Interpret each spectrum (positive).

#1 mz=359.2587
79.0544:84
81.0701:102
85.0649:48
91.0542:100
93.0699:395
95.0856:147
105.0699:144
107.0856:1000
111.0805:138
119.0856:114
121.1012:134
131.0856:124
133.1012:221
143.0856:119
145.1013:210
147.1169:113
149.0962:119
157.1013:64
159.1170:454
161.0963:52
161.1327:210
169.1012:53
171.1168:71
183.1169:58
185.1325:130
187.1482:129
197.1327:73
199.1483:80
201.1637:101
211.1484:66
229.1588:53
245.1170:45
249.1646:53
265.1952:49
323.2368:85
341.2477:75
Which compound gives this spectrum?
Level 3: related to the [M+H]+ ion of Bufalin, CC12CCC(O)CC1CCC1C2CCC2(C)C(c3ccc(=O)oc3)CCC12O, with -CO (-27.9949 Da). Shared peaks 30, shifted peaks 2. That gives C23H34O3 ([M+H]+). The link is tentative. It comes off at 10.4 min.
Fragment ions: m/z 79.0544 C6H7+; m/z 81.0701 C6H9+; m/z 91.0542 C7H7+; m/z 93.0699 C7H9+; m/z 95.0856 C7H11+; m/z 105.0699 C8H9+; m/z 107.0856 C8H11+; m/z 119.0856 C9H11+; m/z 121.1012 C9H13+; m/z 131.0856 C10H11+; m/z 133.1012 C10H13+; m/z 143.0856 C11H11+; m/z 145.1013 C11H13+; m/z 147.1169 C11H15+; m/z 157.1013 C12H13+; m/z 159.1170 C12H15+; m/z 161.0963 C11H13O+; m/z 161.1327 C12H17+; m/z 169.1012 C13H13+; m/z 171.1168 C13H15+; m/z 183.1169 C14H15+; m/z 185.1325 C14H17+; m/z 187.1482 C14H19+; m/z 197.1327 C15H17+; m/z 199.1483 C15H19+; m/z 323.2368 C23H31O+; m/z 341.2477 C23H33O2+

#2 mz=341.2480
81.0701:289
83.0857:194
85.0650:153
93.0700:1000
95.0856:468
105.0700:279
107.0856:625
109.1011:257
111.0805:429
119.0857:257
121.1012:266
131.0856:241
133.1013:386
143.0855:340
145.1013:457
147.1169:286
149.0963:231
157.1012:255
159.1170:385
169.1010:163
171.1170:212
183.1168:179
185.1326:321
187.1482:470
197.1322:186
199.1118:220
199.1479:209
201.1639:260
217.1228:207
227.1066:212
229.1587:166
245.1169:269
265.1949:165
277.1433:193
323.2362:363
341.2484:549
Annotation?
Composition C23H33O2+; not identified further. Estimated probability 1.00. It comes off at 10.4 min.
Fragment ions: m/z 81.0701 C6H9+; m/z 83.0857 C6H11+; m/z 85.0650 C5H9O+; m/z 93.0700 C7H9+; m/z 95.0856 C7H11+; m/z 105.0700 C8H9+; m/z 107.0856 C8H11+; m/z 109.1011 C8H13+; m/z 111.0805 C7H11O+; m/z 119.0857 C9H11+; m/z 121.1012 C9H13+; m/z 131.0856 C10H11+; m/z 133.1013 C10H13+; m/z 143.0855 C11H11+; m/z 145.1013 C11H13+; m/z 147.1169 C11H15+; m/z 149.0963 C10H13O+; m/z 157.1012 C12H13+; m/z 159.1170 C12H15+; m/z 169.1010 C13H13+; m/z 171.1170 C13H15+; m/z 183.1168 C14H15+; m/z 185.1326 C14H17+; m/z 187.1482 C14H19+; m/z 197.1322 C15H17+; m/z 199.1118 C14H15O+; m/z 199.1479 C15H19+; m/z 201.1639 C15H21+; m/z 217.1228 C14H17O2+; m/z 227.1066 C15H15O2+; m/z 229.1587 C16H21O+; m/z 265.1949 C20H25+; m/z 323.2362 C23H31O+; m/z 341.2484 C23H33O2+ (precursor)

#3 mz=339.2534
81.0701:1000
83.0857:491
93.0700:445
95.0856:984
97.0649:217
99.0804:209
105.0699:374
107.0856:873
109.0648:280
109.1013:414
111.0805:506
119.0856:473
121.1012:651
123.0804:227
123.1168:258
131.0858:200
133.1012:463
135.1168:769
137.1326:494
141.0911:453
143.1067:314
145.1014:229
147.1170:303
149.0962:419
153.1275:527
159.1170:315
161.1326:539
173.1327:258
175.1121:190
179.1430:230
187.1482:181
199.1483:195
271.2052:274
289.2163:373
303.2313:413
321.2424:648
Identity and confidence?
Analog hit: FA 20:3 | [M+H]+ | delta +31.9898 | +O2. (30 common, 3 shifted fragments) Likely C20H34O4, observed as [M+H]+. The formula is firmer than the structure. It comes off at 10.3 min.
Fragment ions: m/z 81.0701 C6H9+; m/z 83.0857 C6H11+; m/z 93.0700 C7H9+; m/z 95.0856 C7H11+; m/z 97.0649 C6H9O+; m/z 99.0804 C6H11O+; m/z 105.0699 C8H9+; m/z 107.0856 C8H11+; m/z 109.1013 C8H13+; m/z 111.0805 C7H11O+; m/z 119.0856 C9H11+; m/z 121.1012 C9H13+; m/z 123.0804 C8H11O+; m/z 123.1168 C9H15+; m/z 131.0858 C10H11+; m/z 133.1012 C10H13+; m/z 135.1168 C10H15+; m/z 137.1326 C10H17+; m/z 141.0911 C8H13O2+; m/z 143.1067 C8H15O2+; m/z 145.1014 C11H13+; m/z 147.1170 C11H15+; m/z 149.0962 C10H13O+; m/z 153.1275 C10H17O+; m/z 159.1170 C12H15+; m/z 161.1326 C12H17+; m/z 173.1327 C13H17+; m/z 179.1430 C12H19O+; m/z 321.2424 C20H33O3+

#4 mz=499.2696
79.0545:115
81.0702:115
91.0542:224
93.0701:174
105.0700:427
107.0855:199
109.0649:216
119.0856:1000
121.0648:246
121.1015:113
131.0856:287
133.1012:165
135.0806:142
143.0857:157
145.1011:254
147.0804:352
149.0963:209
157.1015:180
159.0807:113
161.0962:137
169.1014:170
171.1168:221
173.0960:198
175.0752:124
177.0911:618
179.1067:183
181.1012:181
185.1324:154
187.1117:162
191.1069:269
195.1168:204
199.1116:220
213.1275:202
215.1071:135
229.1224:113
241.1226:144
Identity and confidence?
Composition C29H39O7+; not identified further. Estimated probability 0.97. It comes off at 10.4 min.
Fragment ions: m/z 79.0545 C6H7+; m/z 81.0702 C6H9+; m/z 91.0542 C7H7+; m/z 93.0701 C7H9+; m/z 105.0700 C8H9+; m/z 107.0855 C8H11+; m/z 109.0649 C7H9O+; m/z 119.0856 C9H11+; m/z 121.0648 C8H9O+; m/z 121.1015 C9H13+; m/z 131.0856 C10H11+; m/z 133.1012 C10H13+; m/z 135.0806 C9H11O+; m/z 143.0857 C11H11+; m/z 145.1011 C11H13+; m/z 147.0804 C10H11O+; m/z 149.0963 C10H13O+; m/z 157.1015 C12H13+; m/z 159.0807 C11H11O+; m/z 161.0962 C11H13O+; m/z 169.1014 C13H13+; m/z 171.1168 C13H15+; m/z 173.0960 C12H13O+; m/z 175.0752 C11H11O2+; m/z 177.0911 C11H13O2+; m/z 179.1067 C11H15O2+; m/z 181.1012 C14H13+; m/z 185.1324 C14H17+; m/z 187.1117 C13H15O+; m/z 191.1069 C12H15O2+; m/z 195.1168 C15H15+; m/z 199.1116 C14H15O+; m/z 213.1275 C15H17O+; m/z 215.1071 C14H15O2+; m/z 229.1224 C15H17O2+; m/z 241.1226 C16H17O2+

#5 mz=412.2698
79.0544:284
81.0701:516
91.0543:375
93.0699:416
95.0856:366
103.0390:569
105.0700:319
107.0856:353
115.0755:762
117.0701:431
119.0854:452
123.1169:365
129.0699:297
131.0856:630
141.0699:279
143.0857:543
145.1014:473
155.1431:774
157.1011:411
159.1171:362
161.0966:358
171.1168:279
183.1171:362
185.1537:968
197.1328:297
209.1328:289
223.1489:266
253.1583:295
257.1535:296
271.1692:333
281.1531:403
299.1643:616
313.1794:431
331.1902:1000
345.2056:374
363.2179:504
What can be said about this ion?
Composition C22H38NO6+; not identified further. Estimated probability 0.99. It comes off at 10.4 min.
Fragment ions: m/z 79.0544 C6H7+; m/z 81.0701 C6H9+; m/z 91.0543 C7H7+; m/z 93.0699 C7H9+; m/z 95.0856 C7H11+; m/z 103.0390 C4H7O3+; m/z 105.0700 C8H9+; m/z 107.0856 C8H11+; m/z 115.0755 C6H11O2+; m/z 117.0701 C9H9+; m/z 119.0854 C9H11+; m/z 123.1169 C9H15+; m/z 129.0699 C10H9+; m/z 131.0856 C10H11+; m/z 141.0699 C11H9+; m/z 143.0857 C11H11+; m/z 145.1014 C11H13+; m/z 155.1431 C10H19O+; m/z 157.1011 C12H13+; m/z 159.1171 C12H15+; m/z 161.0966 C11H13O+; m/z 171.1168 C13H15+; m/z 183.1171 C14H15+; m/z 185.1537 C11H21O2+; m/z 197.1328 C15H17+; m/z 209.1328 C16H17+; m/z 223.1489 C17H19+; m/z 281.1531 C19H21O2+; m/z 299.1643 C19H23O3+; m/z 313.1794 C20H25O3+; m/z 331.1902 C20H27O4+; m/z 345.2056 C21H29O4+; m/z 363.2179 C21H31O5+

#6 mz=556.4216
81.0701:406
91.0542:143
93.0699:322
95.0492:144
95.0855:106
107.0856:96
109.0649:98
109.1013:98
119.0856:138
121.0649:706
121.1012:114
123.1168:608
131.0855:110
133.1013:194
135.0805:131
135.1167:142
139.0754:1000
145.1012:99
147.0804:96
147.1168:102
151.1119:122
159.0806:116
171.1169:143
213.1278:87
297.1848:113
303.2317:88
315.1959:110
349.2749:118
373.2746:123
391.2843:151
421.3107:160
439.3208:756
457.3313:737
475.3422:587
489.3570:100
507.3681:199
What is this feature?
Ion C31H58NO7+, likely [M+NH4]+ of C31H54O7; structure open. Estimated probability 0.97. It comes off at 10.4 min.
Fragment ions: m/z 81.0701 C6H9+; m/z 91.0542 C7H7+; m/z 93.0699 C7H9+; m/z 95.0492 C6H7O+; m/z 95.0855 C7H11+; m/z 107.0856 C8H11+; m/z 109.0649 C7H9O+; m/z 109.1013 C8H13+; m/z 119.0856 C9H11+; m/z 121.0649 C8H9O+; m/z 121.1012 C9H13+; m/z 123.1168 C9H15+; m/z 131.0855 C10H11+; m/z 133.1013 C10H13+; m/z 135.0805 C9H11O+; m/z 135.1167 C10H15+; m/z 139.0754 C8H11O2+; m/z 145.1012 C11H13+; m/z 147.0804 C10H11O+; m/z 147.1168 C11H15+; m/z 151.1119 C10H15O+; m/z 159.0806 C11H11O+; m/z 171.1169 C13H15+; m/z 213.1278 C15H17O+; m/z 297.1848 C20H25O2+; m/z 303.2317 C20H31O2+; m/z 349.2749 C22H37O3+; m/z 439.3208 C29H43O3+; m/z 457.3313 C29H45O4+; m/z 475.3422 C29H47O5+; m/z 489.3570 C30H49O5+; m/z 507.3681 C30H51O6+

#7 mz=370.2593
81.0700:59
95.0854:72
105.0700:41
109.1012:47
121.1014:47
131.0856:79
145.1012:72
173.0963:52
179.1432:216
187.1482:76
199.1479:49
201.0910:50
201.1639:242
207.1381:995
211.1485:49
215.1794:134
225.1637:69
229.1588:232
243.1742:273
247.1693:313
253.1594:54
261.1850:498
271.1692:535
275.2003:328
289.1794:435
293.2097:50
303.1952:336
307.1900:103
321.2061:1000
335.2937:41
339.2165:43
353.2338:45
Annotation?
Ion C20H36NO5+, likely [M+NH4]+ of C20H32O5; structure open. Estimated probability 1.00. It comes off at 10.4 min.
Fragment ions: m/z 81.0700 C6H9+; m/z 95.0854 C7H11+; m/z 105.0700 C8H9+; m/z 109.1012 C8H13+; m/z 121.1014 C9H13+; m/z 131.0856 C10H11+; m/z 145.1012 C11H13+; m/z 173.0963 C12H13O+; m/z 179.1432 C12H19O+; m/z 187.1482 C14H19+; m/z 199.1479 C15H19+; m/z 201.0910 C13H13O2+; m/z 201.1639 C15H21+; m/z 207.1381 C13H19O2+; m/z 225.1637 C17H21+; m/z 243.1742 C17H23O+; m/z 253.1594 C18H21O+; m/z 261.1850 C17H25O2+; m/z 271.1692 C18H23O2+; m/z 275.2003 C18H27O2+; m/z 289.1794 C18H25O3+; m/z 303.1952 C19H27O3+; m/z 307.1900 C18H27O4+; m/z 321.2061 C19H29O4+; m/z 339.2165 C19H31O5+; m/z 353.2338 C20H33O5+

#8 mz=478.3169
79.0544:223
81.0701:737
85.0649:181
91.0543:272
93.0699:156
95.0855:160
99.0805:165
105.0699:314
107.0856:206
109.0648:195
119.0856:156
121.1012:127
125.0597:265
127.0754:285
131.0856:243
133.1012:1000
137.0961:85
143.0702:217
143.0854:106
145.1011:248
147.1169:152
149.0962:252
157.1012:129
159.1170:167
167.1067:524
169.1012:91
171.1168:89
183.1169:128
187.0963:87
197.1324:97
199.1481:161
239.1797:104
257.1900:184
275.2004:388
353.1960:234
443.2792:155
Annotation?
Composition C27H44NO6+; not identified further. Estimated probability 0.99. It comes off at 10.4 min.
Fragment ions: m/z 79.0544 C6H7+; m/z 81.0701 C6H9+; m/z 85.0649 C5H9O+; m/z 91.0543 C7H7+; m/z 93.0699 C7H9+; m/z 95.0855 C7H11+; m/z 99.0805 C6H11O+; m/z 105.0699 C8H9+; m/z 107.0856 C8H11+; m/z 109.0648 C7H9O+; m/z 119.0856 C9H11+; m/z 121.1012 C9H13+; m/z 125.0597 C7H9O2+; m/z 127.0754 C7H11O2+; m/z 131.0856 C10H11+; m/z 133.1012 C10H13+; m/z 137.0961 C9H13O+; m/z 143.0702 C7H11O3+; m/z 143.0854 C11H11+; m/z 145.1011 C11H13+; m/z 147.1169 C11H15+; m/z 149.0962 C10H13O+; m/z 157.1012 C12H13+; m/z 159.1170 C12H15+; m/z 167.1067 C10H15O2+; m/z 169.1012 C13H13+; m/z 171.1168 C13H15+; m/z 183.1169 C14H15+; m/z 187.0963 C9H15O4+; m/z 197.1324 C15H17+; m/z 199.1481 C15H19+; m/z 239.1797 C18H23+; m/z 257.1900 C18H25O+; m/z 275.2004 C18H27O2+; m/z 353.1960 C19H29O6+; m/z 443.2792 C27H39O5+

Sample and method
Source given for the study: environmental samples
Mass spectrometer: Q Exactive
Preparation in this study: Seawater acidified, solid phase extraction on PPL cartridges, eluted with 100% methanol; reverse phase C18 LC-MS on Q Exactive, positive electrospray.
Extract: solid phase extraction (PPL), methanol
Method: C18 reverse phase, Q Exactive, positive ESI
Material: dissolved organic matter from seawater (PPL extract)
Dataset: Lab ETNP 2017 and 2018
Repository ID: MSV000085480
